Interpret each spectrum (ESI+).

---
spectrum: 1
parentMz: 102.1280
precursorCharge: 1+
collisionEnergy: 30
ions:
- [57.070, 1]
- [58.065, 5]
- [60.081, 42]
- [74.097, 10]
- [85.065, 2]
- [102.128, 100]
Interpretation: Ion formula C6H16N+; adduct and structure open. Confidence 1.00. It comes off at 312 s.
Peaks:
  58.065 C3H8N+ (loss of C3H8)
  60.081 C3H10N+ (loss of C3H6)
  74.097 C4H12N+ (loss of C2H4)
  102.128 precursor

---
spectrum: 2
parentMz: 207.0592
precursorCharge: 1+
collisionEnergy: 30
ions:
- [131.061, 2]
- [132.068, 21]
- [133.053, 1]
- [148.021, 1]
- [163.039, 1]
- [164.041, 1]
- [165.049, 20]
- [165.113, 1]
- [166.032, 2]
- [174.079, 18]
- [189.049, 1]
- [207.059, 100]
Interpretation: Likely formula C10H10N2OS ([M+H]+, ion C10H11N2OS+). Confidence 0.99. It comes off at 312 s.
Peaks:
  131.061 C8H7N2+ (loss of C2H4OS)
  132.068 C8H8N2+•
  148.021 C8H6NS+ (loss of C2H5NO)
  165.049 C8H9N2S+ (loss of C2H2O)
  166.032 C8H8NOS+ (loss of C2H3N)
  174.079 C10H10N2O+•
  189.049 C10H9N2S+ (loss of H2O)
  207.059 precursor

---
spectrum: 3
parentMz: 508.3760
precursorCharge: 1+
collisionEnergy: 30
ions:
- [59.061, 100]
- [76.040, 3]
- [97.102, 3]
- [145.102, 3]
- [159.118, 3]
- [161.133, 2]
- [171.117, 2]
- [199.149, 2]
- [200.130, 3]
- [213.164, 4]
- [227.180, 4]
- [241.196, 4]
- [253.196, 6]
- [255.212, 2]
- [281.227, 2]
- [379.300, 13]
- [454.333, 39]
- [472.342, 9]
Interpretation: Ion formula C28H50N3O5+; adduct and structure open. This ion alone may not settle the call. Confidence 0.90. It comes off at 308 s.
Peaks:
  59.061 C2H7N2+
  213.164 C16H21+
  241.196 C18H25+
  253.196 C19H25+
  379.300 C27H39O+

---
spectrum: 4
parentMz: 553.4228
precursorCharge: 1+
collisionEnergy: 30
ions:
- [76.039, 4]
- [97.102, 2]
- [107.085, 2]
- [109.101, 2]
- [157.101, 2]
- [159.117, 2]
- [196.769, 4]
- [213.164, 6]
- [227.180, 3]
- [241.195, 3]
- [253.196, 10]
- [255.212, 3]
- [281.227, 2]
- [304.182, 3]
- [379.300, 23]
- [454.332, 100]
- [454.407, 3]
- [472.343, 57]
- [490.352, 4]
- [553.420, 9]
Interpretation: Likely formula C31H53NO6 ([M+NH4]+, ion C31H57N2O6+). Confidence 0.95. It comes off at 313 s.
Peaks:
  213.164 C16H21+
  253.196 C19H25+
  454.332 C29H44NO3+ (loss of C2H13NO3)
  472.343 C29H46NO4+ (loss of C2H11NO2)
  553.420 precursor

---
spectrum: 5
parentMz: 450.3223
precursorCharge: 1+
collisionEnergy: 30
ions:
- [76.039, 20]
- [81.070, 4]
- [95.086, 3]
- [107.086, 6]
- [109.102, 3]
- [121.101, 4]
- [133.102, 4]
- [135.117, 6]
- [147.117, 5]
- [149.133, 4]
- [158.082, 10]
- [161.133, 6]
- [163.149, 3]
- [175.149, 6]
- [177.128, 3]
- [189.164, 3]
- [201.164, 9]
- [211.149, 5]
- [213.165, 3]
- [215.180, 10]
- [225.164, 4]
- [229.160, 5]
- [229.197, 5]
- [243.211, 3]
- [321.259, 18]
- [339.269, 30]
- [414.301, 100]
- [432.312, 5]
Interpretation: Level 2: Glycoursodeoxycholic acid | C26H43NO5 | [M+H]+ | CC(CCC(=O)NCC(=O)O)C1CCC2C3C(O)CC4CC(O)CCC4(C)C3CCC12C The isomer glycodeoxycholic acid (CC(CCC(=O)NCC(=O)O)C1CCC2C3CCC4CC(O)CCC4(C)C3CC(O)C12C) fits about as well. Class: Steroids and steroid derivatives. It comes off at 310 s.
Peaks:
  76.039 C2H6NO2+
  81.070 C6H9+
  95.086 C7H11+
  107.086 C8H11+
  109.102 C8H13+
  121.101 C9H13+
  133.102 C10H13+
  135.117 C10H15+
  147.117 C11H15+
  149.133 C11H17+
  158.082 C7H12NO3+
  161.133 C12H17+
  163.149 C12H19+
  175.149 C13H19+
  177.128 C12H17O+
  189.164 C14H21+
  201.164 C15H21+
  211.149 C16H19+
  213.165 C16H21+
  215.180 C16H23+
  229.160 C16H21O+
  243.211 C18H27+
  321.259 C24H33+
  339.269 C24H35O+
  414.301 C26H40NO3+ (loss of 2 H2O)
  432.312 C26H42NO4+ (loss of H2O)

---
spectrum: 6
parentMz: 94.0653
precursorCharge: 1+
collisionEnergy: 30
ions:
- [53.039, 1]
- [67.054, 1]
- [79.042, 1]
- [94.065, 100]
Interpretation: Ion formula C6H8N+; adduct and structure open. Likely class: Pyridines and derivatives. Confidence 1.00. It comes off at 310 s.
Peaks:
  53.039 C4H5+ (loss of C2H3N)
  67.054 C5H7+ (loss of HCN)
  79.042 C5H5N+•
  94.065 precursor

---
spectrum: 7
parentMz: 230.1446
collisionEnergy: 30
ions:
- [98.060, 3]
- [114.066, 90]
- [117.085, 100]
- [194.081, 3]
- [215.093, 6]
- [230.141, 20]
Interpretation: Not annotated. It comes off at 309 s.

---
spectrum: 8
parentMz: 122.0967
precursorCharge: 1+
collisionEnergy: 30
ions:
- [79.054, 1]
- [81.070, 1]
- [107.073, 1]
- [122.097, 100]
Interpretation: Ion formula C8H12N+; adduct and structure open. Confidence 1.00. It comes off at 310 s.
Peaks:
  79.054 C6H7+ (loss of C2H5N)
  81.070 C6H9+ (loss of C2H3N)
  107.073 C7H9N+•
  122.097 precursor

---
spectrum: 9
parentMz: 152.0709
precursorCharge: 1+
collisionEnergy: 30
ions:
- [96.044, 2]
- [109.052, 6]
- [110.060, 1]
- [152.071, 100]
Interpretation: Ion formula C8H10NO2+; adduct and structure open. Confidence 1.00. It comes off at 311 s.
Candidates, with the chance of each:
  0.16 1-(3-hydroxypyridin-1-ium-1-yl)propan-2-one, CC(=O)C[n+]1cccc(O)c1 as [M]+
  0.08 1-(2-oxopropyl)pyridin-4-one, CC(=O)Cn1ccc(=O)cc1 as [M+H]+
  0.04 Acetaminophen, CC(=O)Nc1ccc(O)cc1 as [M+H]+
  0.72 something else
Peaks:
  96.044 C5H6NO+ (loss of C3H4O)
  109.052 C6H7NO+•
  110.060 C6H8NO+ (loss of C2H2O)
  152.071 precursor

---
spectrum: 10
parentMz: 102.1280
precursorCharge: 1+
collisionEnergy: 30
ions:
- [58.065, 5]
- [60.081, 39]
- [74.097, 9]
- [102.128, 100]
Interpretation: Ion formula C6H16N+; adduct and structure open. Likely class: Organonitrogen compounds. Confidence 1.00. It comes off at 308 s.
Peaks:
  58.065 C3H8N+ (loss of C3H8)
  60.081 C3H10N+ (loss of C3H6)
  74.097 C4H12N+ (loss of C2H4)
  102.128 precursor

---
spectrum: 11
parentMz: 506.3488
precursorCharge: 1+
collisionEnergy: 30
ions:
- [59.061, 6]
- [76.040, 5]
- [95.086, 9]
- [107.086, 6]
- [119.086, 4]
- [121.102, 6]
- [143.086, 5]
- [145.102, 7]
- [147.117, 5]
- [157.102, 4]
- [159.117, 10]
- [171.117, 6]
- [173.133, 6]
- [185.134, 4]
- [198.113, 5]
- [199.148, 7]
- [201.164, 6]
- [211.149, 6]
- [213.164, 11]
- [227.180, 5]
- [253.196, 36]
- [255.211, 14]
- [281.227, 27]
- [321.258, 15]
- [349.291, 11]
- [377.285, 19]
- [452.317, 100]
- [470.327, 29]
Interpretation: Ion formula C29H48NO6+; adduct and structure open. Likely class: Steroids and steroid derivatives. Confidence 0.99. It comes off at 311 s.
Peaks:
  76.040 C2H6NO2+
  95.086 C7H11+
  107.086 C8H11+
  119.086 C9H11+
  121.102 C9H13+
  143.086 C11H11+
  145.102 C11H13+
  147.117 C11H15+
  157.102 C12H13+
  159.117 C12H15+
  171.117 C13H15+
  173.133 C13H17+
  185.134 C14H17+
  198.113 C10H16NO3+
  199.148 C15H19+
  201.164 C15H21+
  211.149 C16H19+
  213.164 C16H21+
  227.180 C17H23+
  253.196 C19H25+
  255.211 C19H27+
  281.227 C21H29+
  377.285 C27H37O+
  452.317 C29H42NO3+ (loss of 3 H2O)
  470.327 C29H44NO4+ (loss of 2 H2O)

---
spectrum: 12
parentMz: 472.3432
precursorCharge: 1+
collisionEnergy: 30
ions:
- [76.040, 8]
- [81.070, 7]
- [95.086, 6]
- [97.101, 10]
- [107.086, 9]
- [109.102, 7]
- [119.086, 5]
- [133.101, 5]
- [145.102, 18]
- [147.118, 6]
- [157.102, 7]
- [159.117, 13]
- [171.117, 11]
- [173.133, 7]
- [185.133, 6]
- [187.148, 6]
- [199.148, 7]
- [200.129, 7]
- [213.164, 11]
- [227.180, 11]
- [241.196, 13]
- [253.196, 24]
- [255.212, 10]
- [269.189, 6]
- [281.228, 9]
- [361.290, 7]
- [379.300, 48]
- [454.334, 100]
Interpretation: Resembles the [M+H-2H2O]+ spectrum of glycocholic acid (CC(CCC(=O)NCC(=O)O)C1CCC2C3C(O)CC4CC(O)CCC4(C)C3CC(O)C12C, m/z 430.2952); the precursor differs by +C3H6. Ion formula C29H46NO4+. Treat the relationship as a lead only. It comes off at 313 s.
Peaks:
  76.040 C2H6NO2+
  81.070 C6H9+
  95.086 C7H11+
  107.086 C8H11+
  109.102 C8H13+
  119.086 C9H11+
  133.101 C10H13+
  145.102 C11H13+
  147.118 C11H15+
  157.102 C12H13+
  159.117 C12H15+
  171.117 C13H15+
  173.133 C13H17+
  185.133 C14H17+
  187.148 C14H19+
  199.148 C15H19+
  200.129 C10H18NO3+
  213.164 C16H21+
  227.180 C17H23+
  241.196 C18H25+
  253.196 C19H25+
  255.212 C19H27+
  281.228 C21H29+
  361.290 C27H37+
  379.300 C27H39O+ (loss of C2H7NO3)
  454.334 C29H44NO3+ (loss of H2O)

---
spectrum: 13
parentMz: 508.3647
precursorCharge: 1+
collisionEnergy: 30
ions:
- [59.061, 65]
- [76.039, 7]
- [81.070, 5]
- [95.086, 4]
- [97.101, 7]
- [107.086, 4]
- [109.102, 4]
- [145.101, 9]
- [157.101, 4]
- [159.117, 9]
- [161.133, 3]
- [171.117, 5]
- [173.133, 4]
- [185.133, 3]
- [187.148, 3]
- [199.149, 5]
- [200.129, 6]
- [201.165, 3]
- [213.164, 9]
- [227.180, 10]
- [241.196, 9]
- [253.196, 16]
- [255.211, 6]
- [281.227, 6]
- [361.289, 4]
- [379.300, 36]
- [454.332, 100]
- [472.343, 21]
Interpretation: Likely formula C29H49NO6 ([M+H]+, ion C29H50NO6+). Likely class: Steroids and steroid derivatives. Confidence 0.98. It comes off at 308 s.
Candidates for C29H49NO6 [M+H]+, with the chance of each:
  0.12 CC(CCCC(C)C1CCC2C3C(O)CC4CC(O)CCC4(C)C3CC(O)C12C)C(=O)NCC(=O)O (in silico)
  0.88 something else
Peaks:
  76.039 C2H6NO2+
  81.070 C6H9+
  97.101 C7H13+
  107.086 C8H11+
  145.101 C11H13+
  159.117 C12H15+
  171.117 C13H15+
  199.149 C15H19+
  200.129 C10H18NO3+
  213.164 C16H21+
  227.180 C17H23+
  241.196 C18H25+
  253.196 C19H25+
  255.211 C19H27+
  379.300 C27H39O+
  454.332 C29H44NO3+ (loss of 3 H2O)
  472.343 C29H46NO4+ (loss of 2 H2O)

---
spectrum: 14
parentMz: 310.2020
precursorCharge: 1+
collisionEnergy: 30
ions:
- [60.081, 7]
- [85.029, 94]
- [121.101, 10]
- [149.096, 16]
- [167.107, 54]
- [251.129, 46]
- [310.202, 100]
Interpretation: acylcarnitine; CAR 10:3; C17H27NO4; [M+H]+. Double-bond position and branching are not determined. It comes off at 308 s.
Peaks:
  60.081 C3H10N+
  85.029 C4H5O2+
  121.101 C9H13+
  149.096 C10H13O+
  167.107 C10H15O2+
  251.129 C14H19O4+ (loss of C3H9N)
  310.202 precursor

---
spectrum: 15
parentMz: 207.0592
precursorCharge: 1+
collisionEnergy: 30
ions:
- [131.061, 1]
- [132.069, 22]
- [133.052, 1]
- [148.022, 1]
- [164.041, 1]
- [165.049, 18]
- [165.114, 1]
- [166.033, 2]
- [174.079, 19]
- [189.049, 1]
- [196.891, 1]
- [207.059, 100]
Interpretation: Likely formula C10H10N2OS ([M+H]+, ion C10H11N2OS+). Likely class: Indoles and derivatives. Confidence 0.99. It comes off at 309 s.
Peaks:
  131.061 C8H7N2+ (loss of C2H4OS)
  132.069 C8H8N2+•
  165.049 C8H9N2S+ (loss of C2H2O)
  166.033 C8H8NOS+ (loss of C2H3N)
  174.079 C10H10N2O+•
  189.049 C10H9N2S+ (loss of H2O)
  207.059 precursor

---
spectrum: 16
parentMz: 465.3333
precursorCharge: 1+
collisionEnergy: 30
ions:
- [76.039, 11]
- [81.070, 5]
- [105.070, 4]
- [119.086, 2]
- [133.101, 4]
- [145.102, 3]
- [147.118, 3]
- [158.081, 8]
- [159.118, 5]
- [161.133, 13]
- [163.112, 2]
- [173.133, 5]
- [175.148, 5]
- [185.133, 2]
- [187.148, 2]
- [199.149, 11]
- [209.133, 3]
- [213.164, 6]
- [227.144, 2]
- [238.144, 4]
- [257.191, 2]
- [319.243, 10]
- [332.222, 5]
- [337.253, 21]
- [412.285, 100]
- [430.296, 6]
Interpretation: Ion formula C26H45N2O5+; adduct and structure open. Likely class: Steroids and steroid derivatives. Confidence 0.99. It comes off at 312 s.
Candidates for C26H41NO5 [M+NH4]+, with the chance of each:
  0.37 CC(CCC(=O)NCC(=O)O)C1CCC2C3C(O)C=C4CC(O)CCC4(C)C3CCC12C
  0.63 something else
Peaks:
  76.039 C2H6NO2+
  81.070 C6H9+
  105.070 C8H9+
  133.101 C10H13+
  158.081 C7H12NO3+
  159.118 C12H15+
  161.133 C12H17+
  173.133 C13H17+
  175.148 C13H19+
  199.149 C15H19+
  213.164 C16H21+
  319.243 C24H31+
  332.222 C20H30NO3+
  337.253 C24H33O+
  412.285 C26H38NO3+ (loss of 2 H2O + NH3)
  430.296 C26H40NO4+ (loss of H2O + NH3)

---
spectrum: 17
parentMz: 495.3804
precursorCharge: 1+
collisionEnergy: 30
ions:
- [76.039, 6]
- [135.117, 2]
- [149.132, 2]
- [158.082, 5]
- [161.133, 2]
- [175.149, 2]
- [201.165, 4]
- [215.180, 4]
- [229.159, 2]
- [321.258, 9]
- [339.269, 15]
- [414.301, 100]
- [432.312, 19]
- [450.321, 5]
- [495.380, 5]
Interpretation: Likely formula C28H47NO5 ([M+NH4]+, ion C28H51N2O5+). Likely class: Steroids and steroid derivatives. Confidence 0.74. It comes off at 311 s.
Candidates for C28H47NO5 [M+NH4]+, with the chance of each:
  0.06 CCOC(=O)CNC(=O)CCC(C)C1CCC2C3CCC4CC(O)CCC4(C)C3CC(O)C12C
  0.06 CCOC(=O)CNC(=O)CCC(C)C1CCC2C3C(O)CC4CC(O)CCC4(C)C3CCC12C
  0.03 CCOC1CCC2(C)C(C1)CC(O)C1C2CCC2(C)C(C(C)CCC(=O)NCC(=O)O)CCC12 (in silico)
  0.85 something else
Peaks:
  76.039 C2H6NO2+
  158.082 C7H12NO3+
  215.180 C16H23+
  414.301 C26H40NO3+ (loss of C2H11NO2)
  432.312 C26H42NO4+ (loss of C2H9NO)
  450.321 C26H44NO5+ (loss of C2H7N)
  495.380 precursor

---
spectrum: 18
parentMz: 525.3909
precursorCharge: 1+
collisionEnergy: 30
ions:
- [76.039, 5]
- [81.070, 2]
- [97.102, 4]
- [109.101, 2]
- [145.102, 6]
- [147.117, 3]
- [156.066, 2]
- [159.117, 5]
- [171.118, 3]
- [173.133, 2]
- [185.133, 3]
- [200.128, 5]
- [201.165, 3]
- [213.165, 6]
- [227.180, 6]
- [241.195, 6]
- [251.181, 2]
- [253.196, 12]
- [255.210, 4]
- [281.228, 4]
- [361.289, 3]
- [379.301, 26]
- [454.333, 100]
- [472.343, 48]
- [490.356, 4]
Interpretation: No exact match. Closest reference: trihydroxycholestanoic acid, CC(CCCC(C)C1CCC2C3C(O)CC4CC(O)CCC4(C)C3CC(O)C12C)C(=O)O ([M+NH4]+ 468.3684), shifted by +57.0215 (+C2H3NO). That gives C29H49NO6 ([M+NH4]+). The link is tentative. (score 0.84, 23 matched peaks). It comes off at 309 s.
Peaks:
  81.070 C6H9+
  97.102 C7H13+
  109.101 C8H13+
  145.102 C11H13+
  147.117 C11H15+
  159.117 C12H15+
  171.118 C13H15+
  173.133 C13H17+
  185.133 C14H17+
  201.165 C15H21+
  213.165 C16H21+
  227.180 C17H23+
  241.195 C18H25+
  253.196 C19H25+
  379.301 C27H39O+
  454.333 C29H44NO3+ (loss of H9NO3)
  472.343 C29H46NO4+ (loss of 2 H2O + NH3)

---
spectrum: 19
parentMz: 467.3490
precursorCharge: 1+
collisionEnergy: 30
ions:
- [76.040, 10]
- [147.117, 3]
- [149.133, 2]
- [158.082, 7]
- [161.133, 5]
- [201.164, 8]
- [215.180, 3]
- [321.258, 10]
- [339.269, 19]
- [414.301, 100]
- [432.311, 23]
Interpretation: Level 3: C26H43NO5 | [M+NH4]+ | Glycoursodeoxycholic acid or isomer | C1(O)CC2CC(O)CCC2(C)C2CCC3(C)C(C(C)CCC(=O)NCC(=O)O)CCC3C12. It comes off at 311 s.
Peaks:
  76.040 C2H6NO2+
  147.117 C11H15+
  149.133 C11H17+
  158.082 C7H12NO3+
  161.133 C12H17+
  201.164 C15H21+
  215.180 C16H23+
  321.258 C24H33+
  339.269 C24H35O+
  414.301 C26H40NO3+ (loss of 2 H2O + NH3)
  432.311 C26H42NO4+ (loss of H2O + NH3)

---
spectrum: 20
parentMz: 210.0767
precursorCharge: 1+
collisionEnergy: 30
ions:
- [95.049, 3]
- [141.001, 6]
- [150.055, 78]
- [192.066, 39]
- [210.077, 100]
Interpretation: Ion formula probably C10H12NO4+. May be an in-source fragment. Confidence 0.64. It comes off at 313 s.
Peaks:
  95.049 C6H7O+
  150.055 C8H8NO2+ (loss of C2H4O2)
  192.066 C10H10NO3+ (loss of H2O)
  210.077 precursor

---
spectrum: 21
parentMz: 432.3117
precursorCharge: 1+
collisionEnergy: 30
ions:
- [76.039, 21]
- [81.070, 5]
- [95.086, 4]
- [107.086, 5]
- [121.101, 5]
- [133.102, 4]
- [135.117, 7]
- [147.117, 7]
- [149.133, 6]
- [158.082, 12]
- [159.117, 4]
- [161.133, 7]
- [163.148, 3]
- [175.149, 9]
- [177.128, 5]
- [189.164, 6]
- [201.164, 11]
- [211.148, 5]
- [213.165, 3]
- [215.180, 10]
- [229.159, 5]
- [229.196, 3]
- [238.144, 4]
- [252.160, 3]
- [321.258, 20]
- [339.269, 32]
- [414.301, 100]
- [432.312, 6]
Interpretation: Ion formula C26H42NO4+; adduct and structure open. Likely class: Steroids and steroid derivatives. Confidence 1.00. It comes off at 310 s.
Peaks:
  76.039 C2H6NO2+
  81.070 C6H9+
  95.086 C7H11+
  107.086 C8H11+
  121.101 C9H13+
  135.117 C10H15+
  147.117 C11H15+
  149.133 C11H17+
  158.082 C7H12NO3+
  161.133 C12H17+
  175.149 C13H19+
  177.128 C12H17O+
  189.164 C14H21+
  201.164 C15H21+
  211.148 C16H19+
  215.180 C16H23+
  229.159 C16H21O+
  321.258 C24H33+
  339.269 C24H35O+ (loss of C2H7NO3)
  414.301 C26H40NO3+ (loss of H2O)
  432.312 precursor

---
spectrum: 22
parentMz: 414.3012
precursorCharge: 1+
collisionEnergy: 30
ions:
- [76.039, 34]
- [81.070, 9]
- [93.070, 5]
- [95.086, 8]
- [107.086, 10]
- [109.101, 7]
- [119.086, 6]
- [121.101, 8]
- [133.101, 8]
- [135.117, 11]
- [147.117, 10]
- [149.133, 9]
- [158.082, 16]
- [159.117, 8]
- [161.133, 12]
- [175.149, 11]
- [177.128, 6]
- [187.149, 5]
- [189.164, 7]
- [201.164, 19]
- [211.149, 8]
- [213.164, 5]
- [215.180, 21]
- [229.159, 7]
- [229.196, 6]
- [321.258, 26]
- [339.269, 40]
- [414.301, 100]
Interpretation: Ion formula C26H40NO3+; adduct and structure open. May be an in-source fragment. Confidence 1.00. It comes off at 310 s.
Peaks:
  76.039 C2H6NO2+
  81.070 C6H9+
  93.070 C7H9+
  95.086 C7H11+
  107.086 C8H11+
  109.101 C8H13+
  119.086 C9H11+
  121.101 C9H13+
  133.101 C10H13+
  135.117 C10H15+
  147.117 C11H15+
  149.133 C11H17+
  158.082 C7H12NO3+
  159.117 C12H15+
  161.133 C12H17+
  175.149 C13H19+
  177.128 C12H17O+
  187.149 C14H19+
  189.164 C14H21+
  201.164 C15H21+
  211.149 C16H19+
  213.164 C16H21+
  215.180 C16H23+
  229.159 C16H21O+
  229.196 C17H25+
  321.258 C24H33+ (loss of C2H7NO3)
  339.269 C24H35O+ (loss of C2H5NO2)
  414.301 precursor

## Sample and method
Organism or sample type: Homo sapiens
Instrument: Thermo Q Exactive Plus Orbitrap
Study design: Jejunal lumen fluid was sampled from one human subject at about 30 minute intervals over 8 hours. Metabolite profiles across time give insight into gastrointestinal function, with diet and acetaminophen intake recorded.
Time: time point 10
Material: jejunum lumen supernatant
Method: HILIC, positive mode
This injection: factor: Time point 10
Study: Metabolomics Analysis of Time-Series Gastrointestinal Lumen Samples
